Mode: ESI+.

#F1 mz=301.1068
(107.0492, 132)(C7H7O+) (121.0647, 38) (123.0440, 112)(C7H7O2+) (131.0490, 38) (147.0440, 101)(C9H7O2+) (161.0599, 43)(C10H9O2+) (167.0858, 41)(C13H11+) (177.0546, 76)(C10H9O3+) (181.0490, 39) (181.0648, 68)(C13H9O+) (189.0547, 46)(C11H9O3+) (195.0802, 142)(C14H11O+) (213.0899, 44) (223.0755, 323)(C15H11O2+ (loss of C2H6O3)) (226.0620, 46) (241.0858, 999)(C15H13O3+ (loss of C2H4O2)) (242.0895, 93) (265.0856, 76)(C17H13O3+ (loss of 2 H2O)) (273.1580, 53) (283.0960, 425)(C17H15O4+ (loss of H2O)) (284.0990, 57) (301.1065, 277)(C17H17O5+ precursor)
ID: The ion is C17H17O5+. Confidence 0.99. Retention time: 183 s.
Candidates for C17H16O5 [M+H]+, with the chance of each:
0.06 O=C(O)C=Cc1ccc(O)c(O)c1CCc1ccc(O)cc1
0.04 O=C1CC(c2ccc(O)c(O)c2)C(Cc2ccc(O)cc2)O1 (in silico)
0.90 other

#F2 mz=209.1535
(69.0337, 160)(C4H5O+) (71.0494, 325)(C4H7O+) (81.0700, 111)(C6H9+) (85.0648, 111)(C5H9O+) (93.0698, 178)(C7H9+) (95.0855, 167)(C7H11+) (99.0440, 238)(C5H7O2+) (107.0855, 249)(C8H11+) (109.0647, 155)(C7H9O+) (109.1011, 133)(C8H13+) (119.0855, 113)(C9H11+ (loss of C4H10O2)) (121.1010, 225) (123.0803, 769)(C8H11O+ (loss of C5H10O)) (125.0597, 132)(C7H9O2+ (loss of C6H12)) (133.1010, 279)(C10H13+ (loss of C3H8O2)) (149.0961, 118)(C10H13O+ (loss of C3H8O)) (149.1325, 164)(C11H17+ (loss of C2H4O2)) (151.1117, 999)(C10H15O+ (loss of C3H6O)) (173.1323, 175)(C13H17+ (loss of 2 H2O)) (181.0494, 110) (191.1429, 313)(C13H19O+ (loss of H2O)) (209.1534, 713)(C13H21O2+ precursor)
ID: C13H21O2+; most likely C13H20O2 as [M+H]+. No structure assigned. Confidence 0.85. Retention time: 183 s.
Candidates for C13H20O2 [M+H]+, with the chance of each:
0.29 CC(=O)C=CC12OC1(C)CCCC2(C)C
0.11 hydroxy-beta-ionone, CC(=O)C=CC1=C(C)CC(O)CC1(C)C
0.60 other

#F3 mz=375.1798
(69.0341, 39) (73.0286, 44)(C3H5O2+) (99.0441, 78)(C5H7O2+) (109.0647, 75)(C7H9O+) (123.0440, 68)(C7H7O2+) (131.0493, 96)(C9H7O+) (135.0803, 91)(C9H11O+) (137.0596, 999)(C8H9O2+) (138.0634, 42) (151.0390, 113)(C8H7O3+) (151.0755, 131)(C9H11O2+) (153.0549, 77)(C8H9O3+) (161.0594, 123)(C10H9O2+) (163.0753, 494)(C10H11O2+) (163.1116, 71)(C11H15O+) (167.0704, 459)(C9H11O3+) (177.0908, 167)(C11H13O2+) (181.0484, 66) (181.0859, 45)(C10H13O3+) (193.0858, 201)(C11H13O3+) (253.0852, 80) (375.1849, 108)
ID: The ion is C21H27O6+. Confidence 1.00. Retention time: 183 s.
Candidates, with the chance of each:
0.18 COc1cc(CC(CO)C(CO)Cc2cc(OC)c(O)c(OC)c2)ccc1O as [M+H-H2O]+
0.04 COc1cc(CC2COCC2Cc2cc(OC)c(O)c(OC)c2)ccc1O as [M+H]+ (in silico)
0.78 other

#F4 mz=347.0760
(314.0415, 172)(C16H10O7+•) (317.0288, 764)(C15H9O8+ (loss of C2H6)) (318.0319, 58) (332.0523, 401)(C16H12O8+•) (333.0562, 30) (347.0761, 999)(C17H15O8+ precursor)
ID: The ion is C17H15O8+. Confidence 1.00. Retention time: 184 s.

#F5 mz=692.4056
(69.0338, 122)(C4H5O+) (73.0286, 48)(C3H5O2+) (73.0652, 36) (83.0493, 71)(C5H7O+) (87.0441, 359)(C4H7O2+) (89.0597, 999)(C4H9O2+) (99.0440, 288)(C5H7O2+) (107.0702, 40)(C4H11O3+) (111.0441, 145)(C6H7O2+) (125.0596, 67)(C7H9O2+) (131.0703, 52)(C6H11O3+) (133.0859, 566)(C6H13O3+) (137.0596, 35) (155.0703, 165)(C8H11O3+) (173.0812, 52)(C8H13O4+) (177.1122, 103)(C8H17O4+) (199.0967, 32)
ID: C30H62NO16+; most likely C30H58O16 as [M+NH4]+. No structure assigned. Confidence 0.97. Retention time: 185 s.

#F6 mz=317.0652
(67.0545, 37)(C5H7+) (73.0288, 37)(C3H5O2+) (89.0597, 107) (91.0542, 42)(C7H7+) (95.0491, 50)(C6H7O+) (109.1013, 61) (123.0441, 36)(C7H7O2+) (133.0860, 40) (133.1011, 65) (137.0597, 210)(C8H9O2+) (147.0440, 68)(C9H7O2+) (149.0597, 76)(C9H9O2+) (151.0753, 130) (161.0958, 49) (175.0754, 116) (179.1067, 71) (197.1167, 71) (215.1280, 40) (271.0963, 83) (302.0416, 767)(C15H10O7+•) (303.0442, 68) (317.0654, 999)(C16H13O7+ precursor)
ID: The ion is C16H13O7+. Confidence 1.00. Retention time: 185 s.

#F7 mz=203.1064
(86.0601, 26) (105.0699, 29)(C8H9+ (loss of C5H6O2)) (119.0855, 46)(C9H11+ (loss of C4H4O2)) (128.0621, 102)(C10H8+•) (133.1011, 31)(C10H13+ (loss of C3H2O2)) (142.0774, 24) (143.0856, 308)(C11H11+ (loss of C2H4O2)) (145.0646, 28)(C10H9O+ (loss of C3H6O)) (145.1009, 59)(C11H13+ (loss of C2H2O2)) (147.1165, 27)(C11H15+ (loss of C2O2)) (157.1011, 53)(C12H13+ (loss of CH2O2)) (160.0519, 35) (161.0598, 90)(C10H9O2+ (loss of C3H6)) (161.0964, 50)(C11H13O+ (loss of C2H2O)) (162.0681, 32) (171.0805, 360)(C12H11O+ (loss of CH4O)) (172.0847, 29) (174.0675, 167)(C11H10O2+•) (175.0754, 314)(C11H11O2+ (loss of C2H4)) (175.1115, 56)(C12H15O+ (loss of CO)) (188.0832, 151)(C12H12O2+•) (203.1066, 999)(C13H15O2+ precursor)
ID: The ion is C13H15O2+. Confidence 1.00. Retention time: 186 s.

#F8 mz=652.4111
(87.0442, 154)(C4H7O2+) (89.0598, 999)(C4H9O2+) (131.0702, 43)(C6H11O3+) (133.0860, 567)(C6H13O3+) (177.1123, 126)(C8H17O4+) (329.1467, 51)
ID: Tentative: HO-PEG14-OH (C28H58O15, [M+NH4]+), OCCOCCOCCOCCOCCOCCOCCOCCOCCOCCOCCOCCOCCOCCO, or a close isomer. Retention time: 186 s.

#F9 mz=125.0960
(55.0183, 173)(C3H3O+ (loss of C5H10)) (55.0547, 999)(C4H7+ (loss of C4H6O)) (65.0389, 83)(C5H5+ (loss of C3H8O)) (67.0546, 169)(C5H7+ (loss of C3H6O)) (69.0338, 365)(C4H5O+ (loss of C4H8)) (69.0701, 257)(C5H9+ (loss of C3H4O)) (79.0544, 403)(C6H7+ (loss of C2H6O)) (81.0700, 500)(C6H9+ (loss of C2H4O)) (83.0492, 195)(C5H7O+ (loss of C3H6)) (83.0856, 154)(C6H11+ (loss of C2H2O)) (84.9597, 96) (91.0541, 49)(C7H7+ (loss of CH6O)) (96.0889, 47) (97.0648, 232)(C6H9O+ (loss of C2H4)) (97.1011, 327)(C7H13+ (loss of CO)) (98.0599, 51) (98.0962, 49) (107.0855, 272)(C8H11+ (loss of H2O)) (108.0809, 74) (109.0648, 148)(C7H9O+ (loss of CH4)) (111.0440, 101) (125.0960, 911)(C8H13O+ precursor)
ID: The ion is C8H13O+. Confidence 1.00. Retention time: 188 s.

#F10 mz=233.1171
(105.0701, 75)(C8H9+) (117.0698, 170)(C9H9+) (141.0697, 157)(C11H9+ (loss of C3H8O3)) (143.0856, 189)(C11H11+ (loss of C3H6O3)) (144.0569, 110)(C10H8O+•) (145.0648, 582)(C10H9O+ (loss of C4H8O2)) (145.1011, 378)(C11H13+ (loss of C3H4O3)) (155.0855, 129)(C12H11+ (loss of C2H6O3)) (158.0726, 461)(C11H10O+•) (159.0804, 82)(C11H11O+ (loss of C3H6O2)) (169.0647, 146)(C12H9O+ (loss of C2H8O2)) (171.0802, 84)(C12H11O+ (loss of C2H6O2)) (173.0607, 84) (173.0960, 923)(C12H13O+ (loss of C2H4O2)) (173.1317, 67) (175.1119, 107)(C12H15O+ (loss of C2H2O2)) (177.0545, 99)(C10H9O3+ (loss of C4H8)) (201.0908, 999)(C13H13O2+ (loss of CH4O)) (202.0953, 62) (205.0860, 86)(C12H13O3+ (loss of C2H4)) (218.0941, 75) (233.1171, 899)(C14H17O3+ precursor)
ID: The ion is C14H17O3+. Confidence 1.00. Retention time: 188 s.

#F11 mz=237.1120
(81.0700, 84)(C6H9+) (95.0855, 297)(C7H11+) (107.0855, 92)(C8H11+) (109.0647, 92)(C7H9O+) (109.1011, 233)(C8H13+) (115.0540, 85)(C9H7+) (121.1011, 145) (123.1168, 87)(C9H15+) (129.0698, 120)(C10H9+) (131.0854, 515)(C10H11+) (141.0700, 84)(C11H9+ (loss of C2H8O4)) (144.0570, 141)(C10H8O+•) (147.0804, 148)(C10H11O+ (loss of C3H6O3)) (149.0961, 93)(C10H13O+ (loss of C3H4O3)) (159.0804, 919)(C11H11O+ (loss of C2H6O3)) (175.0753, 513)(C11H11O2+ (loss of C2H6O2)) (177.0909, 157)(C11H13O2+ (loss of C2H4O2)) (187.0753, 799)(C12H11O2+ (loss of CH6O2)) (192.0782, 695)(C11H12O3+•) (207.1014, 368)(C12H15O3+ (loss of CH2O)) (219.1016, 448)(C13H15O3+ (loss of H2O)) (237.1120, 999)(C13H17O4+ precursor)
ID: The ion is C13H17O4+. Confidence 1.00. Retention time: 188 s.

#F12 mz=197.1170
(79.0545, 85)(C6H7+) (81.0699, 144)(C6H9+) (83.0492, 115)(C5H7O+) (91.0541, 85)(C7H7+) (95.0494, 88)(C6H7O+) (95.0855, 300)(C7H11+) (105.0698, 260)(C8H9+ (loss of C3H8O3)) (108.0807, 514) (109.0648, 227)(C7H9O+ (loss of C4H8O2)) (109.1011, 194)(C8H13+ (loss of C3H4O3)) (119.0854, 84)(C9H11+ (loss of C2H6O3)) (123.0440, 154)(C7H7O2+ (loss of C4H10O)) (123.0803, 999)(C8H11O+ (loss of C3H6O2)) (125.0598, 90)(C7H9O2+ (loss of C4H8O)) (133.1011, 123)(C10H13+ (loss of CH2O2 + H2O)) (137.0598, 141)(C8H9O2+ (loss of C3H8O)) (137.0959, 157)(C9H13O+ (loss of C2H4O2)) (151.0390, 293) (151.0752, 510)(C9H11O2+ (loss of C2H6O)) (151.1119, 196)(C10H15O+ (loss of CH2O2)) (179.1064, 196)(C11H15O2+ (loss of H2O)) (197.1170, 130)(C11H17O3+ precursor)
ID: The ion is C11H17O3+. Confidence 1.00. Retention time: 188 s.

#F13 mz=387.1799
(105.0699, 82)(C8H9+) (107.0491, 124)(C7H7O+) (121.0646, 72)(C8H9O+) (131.0491, 238)(C9H7O+) (133.0647, 157)(C9H9O+) (137.0598, 105)(C8H9O2+) (145.0647, 69)(C10H9O+) (147.0440, 77)(C9H7O2+) (151.0753, 214)(C9H11O2+) (161.0597, 350)(C10H9O2+) (163.0753, 753)(C10H11O2+) (167.0702, 999)(C9H11O3+) (173.0596, 89)(C11H9O2+) (177.0909, 99)(C11H13O2+) (179.0700, 116)(C10H11O3+) (181.0858, 268)(C10H13O3+) (187.0752, 105)(C12H11O2+) (193.0858, 850)(C11H13O3+) (291.1008, 71)(C19H15O3+ (loss of C3H12O3)) (323.1273, 127)(C20H19O4+ (loss of C2H8O2)) (355.1538, 232)(C21H23O5+ (loss of CH4O)) (387.1800, 129)(C22H27O6+ precursor)
ID: The ion is C22H27O6+. Confidence 0.95. Retention time: 189 s.

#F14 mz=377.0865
(327.0502, 35)(C17H11O7+ (loss of CH6O2)) (343.0444, 27) (344.0526, 53) (347.0398, 703)(C16H11O9+ (loss of C2H6)) (348.0430, 50) (361.0557, 64)(C17H13O9+ (loss of CH4)) (362.0633, 333)(C17H14O9+•) (377.0866, 999)(C18H17O9+ precursor)
ID: The ion is C18H17O9+. Confidence 1.00. Retention time: 189 s.

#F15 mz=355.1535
(105.0699, 86)(C8H9+) (121.0647, 89)(C8H9O+) (131.0491, 242)(C9H7O+) (133.0647, 154)(C9H9O+) (137.0595, 155)(C8H9O2+) (145.0651, 91)(C10H9O+) (147.0437, 98)(C9H7O2+) (151.0754, 235)(C9H11O2+) (161.0598, 336)(C10H9O2+) (163.0753, 857)(C10H11O2+) (167.0703, 301)(C9H11O3+) (175.0760, 93)(C11H11O2+) (177.0909, 131)(C11H13O2+) (179.0701, 136)(C10H11O3+) (181.0858, 291)(C10H13O3+) (187.0749, 106)(C12H11O2+) (193.0859, 999)(C11H13O3+) (196.0961, 99) (291.1014, 84)(C19H15O3+ (loss of C2H8O2)) (309.1654, 145) (323.1272, 173)(C20H19O4+ (loss of CH4O)) (337.1988, 110)
ID: The ion is C21H23O5+. Confidence 0.98. Retention time: 189 s.

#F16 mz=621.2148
(181.0493, 68)(C9H9O4+) (192.0394, 45) (203.0319, 60)(C9H8NaO4+) (204.0761, 110)(C10H13NaO3+•) (220.0343, 861)(C9H9NaO5+•) (221.0387, 52) (347.0746, 45)(C15H16NaO8+) (351.0693, 27) (365.0838, 240)(C15H18NaO9+) (383.0941, 49)(C15H20NaO10+) (439.1225, 46) (621.2157, 999)(C28H38NaO14+ precursor)
ID: C28H38NaO14+; most likely C28H38O14 as [M+Na]+. No structure assigned. Confidence 0.98. Retention time: 190 s.

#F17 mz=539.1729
(62.9900, 19) (117.0709, 21) (122.9559, 20) (130.9136, 19) (151.0391, 25)(C8H7O3+) (177.0519, 22)(C8H10NaO3+) (180.0744, 20) (185.0419, 157)(C6H10NaO5+) (194.0815, 22) (233.0786, 123)(C11H14NaO4+) (267.0835, 82)(C11H16NaO6+) (269.0633, 28)(C10H14NaO7+) (321.7833, 20) (326.0420, 23) (329.0835, 383)(C12H18NaO9+) (477.1730, 139)(C22H30NaO10+ (loss of CH2O3)) (479.1524, 30)(C21H28NaO11+ (loss of C2H4O2)) (539.1733, 999)(C23H32NaO13+ precursor)
ID: C23H32NaO13+; most likely C23H32O13 as [M+Na]+. No structure assigned. Confidence 0.97. Retention time: 190 s.
Candidates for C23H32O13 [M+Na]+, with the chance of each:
0.44 COc1cc(C=CCO)cc(OC)c1OC1OC(COC(=O)CC(C)(O)CC(=O)O)C(O)C(O)C1O
0.05 COC(=O)CCc1ccc(OC)cc1OC1OC(COC(=O)CC(C)(O)CC(=O)O)C(O)C(O)C1O
0.51 other

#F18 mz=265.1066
(99.0439, 48)(C5H7O2+) (103.0542, 40) (107.0492, 35) (117.0698, 175)(C9H9+) (131.0853, 37) (145.0647, 477)(C10H9O+) (145.1013, 32) (147.0803, 38) (159.0802, 36) (161.0961, 37) (173.0597, 999)(C11H9O2+ (loss of C3H8O3)) (174.0631, 53) (187.0751, 38) (190.0624, 397)(C11H10O3+•) (203.0701, 110)(C12H11O3+ (loss of C2H6O2)) (205.0859, 620)(C12H13O3+ (loss of C2H4O2)) (205.1218, 35) (206.0896, 42) (207.1013, 53)(C12H15O3+ (loss of C2H2O2)) (217.0860, 363)(C13H13O3+ (loss of CH4O2)) (235.0965, 35) (247.1324, 33)
ID: The ion is C14H17O5+. Confidence 1.00. Retention time: 191 s.

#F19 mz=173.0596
(91.0541, 65)(C7H7+ (loss of C4H2O2)) (103.0542, 242)(C8H7+ (loss of C3H2O2)) (115.0542, 642)(C9H7+ (loss of C2H2O2)) (117.0698, 705)(C9H9+ (loss of C2O2)) (118.0730, 32) (130.0413, 43) (131.0854, 63) (145.0647, 883)(C10H9O+ (loss of CO)) (145.1011, 62) (146.0683, 39) (155.0602, 115) (161.0597, 43) (173.0597, 999)(C11H9O2+ precursor)
ID: The ion is C11H9O2+. Confidence 1.00. Retention time: 191 s.

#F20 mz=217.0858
(69.0338, 14) (128.0618, 18) (156.0569, 400)(C11H8O+•) (157.0611, 18) (157.1012, 21) (173.0598, 15) (174.0676, 21) (184.0518, 97)(C12H8O2+•) (202.0623, 208)(C12H10O3+•) (217.0860, 999)(C13H13O3+ precursor)
ID: The ion is C13H13O3+. Confidence 1.00. Retention time: 192 s.

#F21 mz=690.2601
(71.0495, 72)(C4H7O+) (85.0284, 126)(C4H5O2+) (129.0544, 89)(C6H9O3+) (146.0812, 32) (153.0545, 58)(C8H9O3+) (155.0704, 45)(C8H11O3+) (164.0919, 82)(C6H14NO4+) (181.0495, 999)(C9H9O4+) (182.0533, 51) (185.0809, 188)(C9H13O4+) (199.0598, 60)(C9H11O5+) (235.0602, 51)(C12H11O5+) (325.0914, 42)(C15H17O8+) (343.1022, 48)(C15H19O9+)
ID: C30H44NO17+; most likely C30H40O17 as [M+NH4]+. No structure assigned. Confidence 0.99. Retention time: 193 s.
Candidates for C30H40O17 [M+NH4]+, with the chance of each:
0.07 COc1cc(OC)c(OC2OC(COC(=O)c3cc(OC)c(OC4OC(C)C(O)C(O)C4O)c(OC)c3)C(O)C(O)C2O)c(OC)c1 (in silico)
0.06 COc1cc(OC2OC(COC(=O)c3cc(OC)c(OC4OC(C)C(O)C(O)C4O)c(OC)c3)C(O)C(O)C2O)cc(OC)c1OC (in silico)
0.87 other

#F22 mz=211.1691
(57.0340, 352)(C3H5O+) (67.0546, 138)(C5H7+) (69.0701, 162)(C5H9+) (81.0700, 211)(C6H9+) (83.0492, 154)(C5H7O+) (93.0699, 136)(C7H9+) (95.0855, 380)(C7H11+) (107.0854, 263)(C8H11+) (109.0647, 170)(C7H9O+) (109.1012, 999)(C8H13+) (119.0855, 265) (121.1012, 138) (123.0804, 190)(C8H11O+ (loss of C5H12O)) (123.1166, 120)(C9H15+ (loss of C4H8O2)) (133.1012, 281)(C10H13+ (loss of C3H10O2)) (135.1167, 825)(C10H15+ (loss of C3H8O2)) (137.0961, 225)(C9H13O+ (loss of C4H10O)) (151.1120, 128)(C10H15O+ (loss of C3H8O)) (151.1482, 150)(C11H19+ (loss of C2H4O2)) (167.0703, 340) (175.1481, 260)(C13H19+ (loss of 2 H2O)) (193.1587, 200)(C13H21O+ (loss of H2O))
ID: The ion is C13H23O2+. Confidence 1.00. Retention time: 194 s.

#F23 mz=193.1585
(55.0547, 80)(C4H7+) (69.0338, 78)(C4H5O+) (81.0700, 135)(C6H9+) (83.0492, 223)(C5H7O+) (95.0854, 217)(C7H11+ (loss of C6H10O)) (105.0698, 178)(C8H9+ (loss of C5H12O)) (107.0854, 190)(C8H11+ (loss of C5H10O)) (109.0648, 136)(C7H9O+ (loss of C6H12)) (109.1012, 377)(C8H13+ (loss of C5H8O)) (119.0855, 214)(C9H11+ (loss of C4H10O)) (121.1011, 166) (123.0804, 230)(C8H11O+ (loss of C5H10)) (123.1167, 81)(C9H15+ (loss of C4H6O)) (133.0648, 112) (133.1011, 237)(C10H13+ (loss of C3H8O)) (135.1167, 315)(C10H15+ (loss of C3H6O)) (137.0961, 220)(C9H13O+ (loss of C4H8)) (147.1167, 85)(C11H15+ (loss of C2H6O)) (151.1118, 125)(C10H15O+ (loss of C3H6)) (161.0596, 119) (175.1481, 281)(C13H19+ (loss of H2O)) (193.1586, 999)(C13H21O+ precursor)
ID: The ion is C13H21O+. Confidence 1.00. Retention time: 194 s.

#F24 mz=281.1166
(107.0491, 925)(C7H7O+) (108.0524, 30) (133.0647, 303)(C9H9O+) (145.0647, 180)(C10H9O+) (159.0805, 56)(C11H11O+) (161.0597, 209)(C10H9O2+) (187.0752, 325)(C12H11O2+ (loss of C6H6O)) (235.1119, 40)(C17H15O+ (loss of CH2O2)) (239.1066, 94)(C16H15O2+ (loss of C2H2O)) (263.1062, 348)(C18H15O2+ (loss of H2O)) (281.1165, 999)(C18H17O3+ precursor)
ID: The ion is C18H17O3+. Confidence 1.00. Retention time: 195 s.
Candidates, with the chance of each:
0.24 Enterolactone, O=C1OCC(Cc2cccc(O)c2)C1Cc1cccc(O)c1 as [M+H-H2O]+
0.09 O=CC(=Cc1ccc(O)cc1)CC=Cc1ccc(O)cc1 as [M+H]+
0.67 other

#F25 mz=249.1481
(111.0803, 139)(C7H11O+) (128.0618, 125)(C10H8+•) (129.0697, 357)(C10H9+) (131.0854, 551)(C10H11+) (143.0854, 162)(C11H11+) (144.0569, 134)(C10H8O+•) (157.0647, 221) (159.0803, 999)(C11H11O+ (loss of C4H10O2)) (161.0960, 350)(C11H13O+ (loss of C4H8O2)) (163.1117, 123)(C11H15O+ (loss of C4H6O2)) (170.0725, 126)(C12H10O+•) (171.0803, 255)(C12H11O+ (loss of C3H10O2)) (187.0752, 725)(C12H11O2+ (loss of C3H10O)) (189.0908, 513)(C12H13O2+ (loss of C3H8O)) (189.1270, 288)(C13H17O+ (loss of C2H4O2)) (191.1064, 248)(C12H15O2+ (loss of C3H6O)) (204.0779, 398) (216.0780, 124) (221.1170, 131)(C13H17O3+ (loss of C2H4)) (231.1015, 326) (231.1379, 185)(C15H19O2+ (loss of H2O)) (249.1484, 525)(C15H21O3+ precursor)
ID: The ion is C15H21O3+. Confidence 1.00. Retention time: 196 s.

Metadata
Species: Homo sapiens
Instrument: Q Exactive
Preparation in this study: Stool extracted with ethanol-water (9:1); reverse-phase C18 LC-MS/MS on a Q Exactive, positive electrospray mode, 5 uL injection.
Sample: treatment: sleep restriction/sleep loss; method: C18 reverse phase, positive mode, Q Exactive; time: visit 2; material: stool; extract: ethanol-water (9:1)
Study: ONR Primary - Stool
